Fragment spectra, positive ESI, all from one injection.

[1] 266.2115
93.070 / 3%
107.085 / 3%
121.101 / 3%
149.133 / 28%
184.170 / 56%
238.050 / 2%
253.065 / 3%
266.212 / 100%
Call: Ion formula C16H28NO2+; adduct and structure open. Confidence 0.99. Observed at 52.1 min.
Peaks:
- m/z 93.070 C7H9+
- m/z 107.085 C8H11+
- m/z 121.101 C9H13+
- m/z 149.133 C11H17+
- m/z 184.170 C11H22NO+ (loss of C5H6O)
- m/z 266.212 C16H28NO2+ precursor

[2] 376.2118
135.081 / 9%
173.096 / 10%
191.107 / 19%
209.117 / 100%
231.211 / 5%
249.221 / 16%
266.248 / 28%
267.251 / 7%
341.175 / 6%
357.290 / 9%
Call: Ion C21H30NO5+, likely [M+NH4]+ of C21H26O5; structure open. Likely class: Benzene and substituted derivatives. Confidence 0.99. Observed at 72.6 min.
Chance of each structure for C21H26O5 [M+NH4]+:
- Bisphenol A (2,3-dihydroxypropyl) glycidyl ether, CC(C)(c1ccc(OCC(O)CO)cc1)c1ccc(OCC2CO2)cc1 (0.11)
- something else (0.89)
Peaks:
- m/z 135.081 C9H11O+
- m/z 173.096 C12H13O+
- m/z 191.107 C12H15O2+
- m/z 209.117 C12H17O3+
- m/z 231.211 C17H27+
- m/z 341.175 C21H25O4+ (loss of H2O + NH3)

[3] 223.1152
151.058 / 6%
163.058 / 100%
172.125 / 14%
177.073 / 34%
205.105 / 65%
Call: Ion C13H19OS+, likely [M+H]+ of C13H18OS; structure open. Likely class: Thiophenols. Confidence 0.90. Observed at 67.7 min.
Peaks:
- m/z 151.058 C9H11S+ (loss of C4H8O)
- m/z 163.058 C10H11S+ (loss of C3H8O)
- m/z 172.125 C13H16+•
- m/z 177.073 C11H13S+ (loss of C2H6O)
- m/z 205.105 C13H17S+ (loss of H2O)

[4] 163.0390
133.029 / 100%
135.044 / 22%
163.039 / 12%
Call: Ion formula C9H7O3+; adduct and structure open. Confidence 0.97. Observed at 58.0 min.
Peaks:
- m/z 133.029 C8H5O2+ (loss of CH2O)
- m/z 135.044 C8H7O2+ (loss of CO)
- m/z 163.039 C9H7O3+ precursor

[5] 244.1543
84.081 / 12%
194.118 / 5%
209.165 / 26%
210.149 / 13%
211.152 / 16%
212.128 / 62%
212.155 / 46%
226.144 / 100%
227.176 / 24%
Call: Ion formula C12H22NO4+; adduct and structure open. Confidence 0.98. Observed at 54.0 min.
Peaks:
- m/z 84.081 C5H10N+
- m/z 194.118 C11H16NO2+ (loss of CH6O2)
- m/z 212.128 C11H18NO3+ (loss of CH4O)
- m/z 226.144 C12H20NO3+ (loss of H2O)

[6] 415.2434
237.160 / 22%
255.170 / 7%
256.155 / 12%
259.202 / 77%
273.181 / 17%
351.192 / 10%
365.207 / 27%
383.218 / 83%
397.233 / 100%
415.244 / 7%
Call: Ion C20H35N2O7+, likely [M+H]+ of C20H34N2O7; structure open. Confidence 0.94. Observed at 53.9 min.
Peaks:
- m/z 237.160 C13H21N2O2+
- m/z 255.170 C13H23N2O3+
- m/z 256.155 C13H22NO4+
- m/z 259.202 C13H27N2O3+
- m/z 273.181 C13H25N2O4+
- m/z 351.192 C18H27N2O5+ (loss of C2H8O2)
- m/z 365.207 C19H29N2O5+ (loss of CH6O2)
- m/z 383.218 C19H31N2O6+ (loss of CH4O)
- m/z 397.233 C20H33N2O6+ (loss of H2O)
- m/z 415.244 C20H35N2O7+ precursor

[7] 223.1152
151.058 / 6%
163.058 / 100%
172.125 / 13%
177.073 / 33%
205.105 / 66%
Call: Ion C13H19OS+, likely [M+H]+ of C13H18OS; structure open. Likely class: Thiophenols. Confidence 0.90. Observed at 68.3 min.
Peaks:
- m/z 151.058 C9H11S+ (loss of C4H8O)
- m/z 163.058 C10H11S+ (loss of C3H8O)
- m/z 172.125 C13H16+•
- m/z 177.073 C11H13S+ (loss of C2H6O)
- m/z 205.105 C13H17S+ (loss of H2O)

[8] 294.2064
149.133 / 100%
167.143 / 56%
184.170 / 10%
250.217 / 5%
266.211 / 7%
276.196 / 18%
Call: Ion formula C17H28NO3+; adduct and structure open. Confidence 1.00. Observed at 52.1 min.
Peaks:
- m/z 149.133 C11H17+
- m/z 167.143 C11H19O+
- m/z 184.170 C11H22NO+
- m/z 250.217 C16H28NO+ (loss of CO2)
- m/z 266.211 C16H28NO2+ (loss of CO)
- m/z 276.196 C17H26NO2+ (loss of H2O)

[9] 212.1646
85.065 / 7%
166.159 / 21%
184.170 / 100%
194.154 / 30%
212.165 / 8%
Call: Ion formula C12H22NO2+; adduct and structure open. Confidence 0.99. Observed at 70.4 min.
Peaks:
- m/z 85.065 C5H9O+
- m/z 166.159 C11H20N+ (loss of CH2O2)
- m/z 184.170 C11H22NO+ (loss of CO)
- m/z 194.154 C12H20NO+ (loss of H2O)
- m/z 212.165 C12H22NO2+ precursor

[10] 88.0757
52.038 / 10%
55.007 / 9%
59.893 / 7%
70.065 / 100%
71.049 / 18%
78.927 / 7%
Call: Ion C4H10NO+, likely [M+H]+ of C4H9NO; structure open. Confidence 0.92. Observed at 93.5 min.
Chance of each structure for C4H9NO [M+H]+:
- 3-iminobutan-2-ol, CC(=N)C(C)O (0.13)
- 4-iminobutan-2-ol, CC(O)CC=N (0.08)
- 4-iminobutan-1-ol, N=CCCCO (0.05)
- something else (0.74)
Peaks:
- m/z 70.065 C4H8N+ (loss of H2O)
- m/z 71.049 C4H7O+ (loss of NH3)

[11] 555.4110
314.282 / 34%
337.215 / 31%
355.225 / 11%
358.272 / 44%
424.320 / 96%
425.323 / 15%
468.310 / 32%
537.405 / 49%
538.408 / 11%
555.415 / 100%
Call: Ion C29H55N4O6+, likely [M+H]+ of C29H54N4O6; structure open. Confidence 0.98. Observed at 57.3 min.
Peaks:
- m/z 337.215 C18H29N2O4+
- m/z 468.310 C24H42N3O6+ (loss of C5H13N)
- m/z 555.415 C29H55N4O6+ precursor

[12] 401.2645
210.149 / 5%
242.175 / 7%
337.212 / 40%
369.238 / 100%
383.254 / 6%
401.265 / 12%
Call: Ion C20H37N2O6+, likely [M+H]+ of C20H36N2O6; structure open. Likely class: Fatty Acyls. Confidence 0.99. Observed at 52.5 min.
Chance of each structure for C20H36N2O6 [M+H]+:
- COC(=O)CCCCC(=O)NCCCCCCNC(=O)CCCCC(=O)OC (0.44)
- something else (0.56)
Peaks:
- m/z 210.149 C12H20NO2+
- m/z 242.175 C13H24NO3+
- m/z 337.212 C18H29N2O4+ (loss of C2H8O2)
- m/z 369.238 C19H33N2O5+ (loss of CH4O)
- m/z 383.254 C20H35N2O5+ (loss of H2O)
- m/z 401.265 C20H37N2O6+ precursor

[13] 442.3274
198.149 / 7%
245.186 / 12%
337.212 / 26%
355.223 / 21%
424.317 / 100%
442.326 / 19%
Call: Ion C23H44N3O5+, likely [M+H]+ of C23H43N3O5; structure open. Likely class: Fatty Acyls. Confidence 0.95. Observed at 55.5 min.
Peaks:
- m/z 198.149 C11H20NO2+
- m/z 245.186 C12H25N2O3+
- m/z 355.223 C18H31N2O5+ (loss of C5H13N)
- m/z 424.317 C23H42N3O4+ (loss of H2O)
- m/z 442.326 C23H44N3O5+ precursor

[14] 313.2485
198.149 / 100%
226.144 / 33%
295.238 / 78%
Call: Ion C17H33N2O3+, likely [M+H]+ of C17H32N2O3; structure open. Confidence 0.96. Observed at 53.7 min.
Peaks:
- m/z 198.149 C11H20NO2+
- m/z 226.144 C12H20NO3+ (loss of C5H13N)
- m/z 295.238 C17H31N2O2+ (loss of H2O)

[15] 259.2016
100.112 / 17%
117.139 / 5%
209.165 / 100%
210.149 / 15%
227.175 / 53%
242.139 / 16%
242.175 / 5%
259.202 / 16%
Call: Ion formula C13H27N2O3+; adduct and structure open. Likely class: Fatty Acyls. Confidence 0.99. Observed at 53.9 min.
Peaks:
- m/z 100.112 C6H14N+
- m/z 117.139 C6H17N2+
- m/z 209.165 C12H21N2O+ (loss of CH6O2)
- m/z 210.149 C12H20NO2+ (loss of CH7NO)
- m/z 227.175 C12H23N2O2+ (loss of CH4O)
- m/z 242.175 C13H24NO3+ (loss of NH3)
- m/z 259.202 C13H27N2O3+ precursor

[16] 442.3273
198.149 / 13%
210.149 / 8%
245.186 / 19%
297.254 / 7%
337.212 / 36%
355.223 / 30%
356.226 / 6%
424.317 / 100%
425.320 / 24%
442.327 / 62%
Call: Ion C23H44N3O5+, likely [M+H]+ of C23H43N3O5; structure open. Likely class: Fatty Acyls. Confidence 0.95. Observed at 55.1 min.
Peaks:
- m/z 198.149 C11H20NO2+
- m/z 210.149 C12H20NO2+
- m/z 245.186 C12H25N2O3+
- m/z 297.254 C17H33N2O2+
- m/z 355.223 C18H31N2O5+ (loss of C5H13N)
- m/z 424.317 C23H42N3O4+ (loss of H2O)
- m/z 442.327 C23H44N3O5+ precursor

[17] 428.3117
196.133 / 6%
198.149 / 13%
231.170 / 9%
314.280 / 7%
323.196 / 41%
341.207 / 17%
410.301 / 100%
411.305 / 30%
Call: Ion C22H42N3O5+, likely [M+H]+ of C22H41N3O5; structure open. Likely class: Fatty Acyls. Confidence 0.91. Observed at 52.6 min.
Peaks:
- m/z 196.133 C11H18NO2+
- m/z 198.149 C11H20NO2+
- m/z 231.170 C11H23N2O3+
- m/z 314.280 C17H36N3O2+
- m/z 341.207 C17H29N2O5+ (loss of C5H13N)
- m/z 410.301 C22H40N3O4+ (loss of H2O)

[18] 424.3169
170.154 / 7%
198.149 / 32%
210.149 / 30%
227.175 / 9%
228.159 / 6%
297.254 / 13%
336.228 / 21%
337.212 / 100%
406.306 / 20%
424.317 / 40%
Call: Ion C23H42N3O4+, likely [M+H]+ of C23H41N3O4; structure open. Confidence 0.87. Observed at 55.2 min.
Peaks:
- m/z 170.154 C10H20NO+
- m/z 198.149 C11H20NO2+
- m/z 210.149 C12H20NO2+
- m/z 227.175 C12H23N2O2+
- m/z 228.159 C12H22NO3+
- m/z 297.254 C17H33N2O2+
- m/z 336.228 C18H30N3O3+ (loss of C5H12O)
- m/z 337.212 C18H29N2O4+ (loss of C5H13N)
- m/z 406.306 C23H40N3O3+ (loss of H2O)
- m/z 424.317 C23H42N3O4+ precursor

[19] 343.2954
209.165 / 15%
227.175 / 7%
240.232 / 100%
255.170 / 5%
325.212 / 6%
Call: Ion formula C19H39N2O3+; adduct and structure open. Likely class: Carboxylic acids and derivatives. Confidence 0.95. Observed at 72.0 min.
Peaks:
- m/z 227.175 C12H23N2O2+
- m/z 240.232 C15H30NO+

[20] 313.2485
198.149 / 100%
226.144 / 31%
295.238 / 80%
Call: Ion C17H33N2O3+, likely [M+H]+ of C17H32N2O3; structure open. Confidence 0.96. Observed at 53.2 min.
Peaks:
- m/z 198.149 C11H20NO2+
- m/z 226.144 C12H20NO3+ (loss of C5H13N)
- m/z 295.238 C17H31N2O2+ (loss of H2O)

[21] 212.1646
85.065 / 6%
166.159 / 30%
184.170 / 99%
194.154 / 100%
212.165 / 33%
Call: Ion formula C12H22NO2+; adduct and structure open. Confidence 0.99. Observed at 58.2 min.
Peaks:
- m/z 85.065 C5H9O+
- m/z 166.159 C11H20N+ (loss of CH2O2)
- m/z 184.170 C11H22NO+ (loss of CO)
- m/z 194.154 C12H20NO+ (loss of H2O)
- m/z 212.165 C12H22NO2+ precursor

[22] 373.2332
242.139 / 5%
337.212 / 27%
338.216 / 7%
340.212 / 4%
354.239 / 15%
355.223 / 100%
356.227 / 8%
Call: Ion C18H33N2O6+, likely [M+H]+ of C18H32N2O6; structure open. Confidence 0.97. Observed at 66.2 min.
Chance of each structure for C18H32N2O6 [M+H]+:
- O=C(O)CCCCC(=O)NCCCCCCNC(=O)CCCCC(=O)O (0.23)
- O=C(O)CCCCCNC(=O)CCCCCNC(=O)CCCCC(=O)O (in silico) (0.13)
- something else (0.64)
Peaks:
- m/z 242.139 C12H20NO4+
- m/z 337.212 C18H29N2O4+ (loss of 2 H2O)
- m/z 355.223 C18H31N2O5+ (loss of H2O)

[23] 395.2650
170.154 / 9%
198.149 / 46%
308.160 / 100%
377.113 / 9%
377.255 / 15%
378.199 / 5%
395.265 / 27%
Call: Ion formula C20H35N4O4+; adduct and structure open. Confidence 0.92. Observed at 59.1 min.
Peaks:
- m/z 170.154 C10H20NO+
- m/z 198.149 C11H20NO2+
- m/z 308.160 C15H22N3O4+ (loss of C5H13N)
- m/z 377.255 C20H33N4O3+ (loss of H2O)
- m/z 395.265 C20H35N4O4+ precursor

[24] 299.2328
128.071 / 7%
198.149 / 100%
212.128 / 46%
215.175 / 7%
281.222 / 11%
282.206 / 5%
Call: Ion C16H31N2O3+, likely [M+H]+ of C16H30N2O3; structure open. Confidence 0.79. Observed at 52.8 min.
Peaks:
- m/z 128.071 C6H10NO2+
- m/z 198.149 C11H20NO2+
- m/z 212.128 C11H18NO3+ (loss of C5H13N)
- m/z 215.175 C11H23N2O2+ (loss of C5H8O)
- m/z 281.222 C16H29N2O2+ (loss of H2O)
- m/z 282.206 C16H28NO3+ (loss of NH3)

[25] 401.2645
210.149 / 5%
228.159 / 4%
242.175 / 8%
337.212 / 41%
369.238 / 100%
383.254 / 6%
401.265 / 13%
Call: Ion C20H37N2O6+, likely [M+H]+ of C20H36N2O6; structure open. Likely class: Fatty Acyls. Confidence 0.99. Observed at 53.0 min.
Chance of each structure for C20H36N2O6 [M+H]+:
- COC(=O)CCCCC(=O)NCCCCCCNC(=O)CCCCC(=O)OC (0.44)
- something else (0.56)
Peaks:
- m/z 210.149 C12H20NO2+
- m/z 228.159 C12H22NO3+
- m/z 242.175 C13H24NO3+
- m/z 337.212 C18H29N2O4+ (loss of C2H8O2)
- m/z 369.238 C19H33N2O5+ (loss of CH4O)
- m/z 383.254 C20H35N2O5+ (loss of H2O)
- m/z 401.265 C20H37N2O6+ precursor

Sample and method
Source given for the study: environmental samples
Mass spectrometer: LTQ Orbitrap Velos Pro
Preparation in this study: Filtered stream water, nano-HPLC on in-house C18 column (ACN/water/formic acid gradient), LTQ Orbitrap Velos Pro, positive ESI, data-dependent top 5 CID MS2.
Health: hydraulic fracturing impacted
Treatment: DBNPA biocide
Setting: Alex Branch stream
Material: stream water
Microcosm type: abiotic
Time: day 0
Title: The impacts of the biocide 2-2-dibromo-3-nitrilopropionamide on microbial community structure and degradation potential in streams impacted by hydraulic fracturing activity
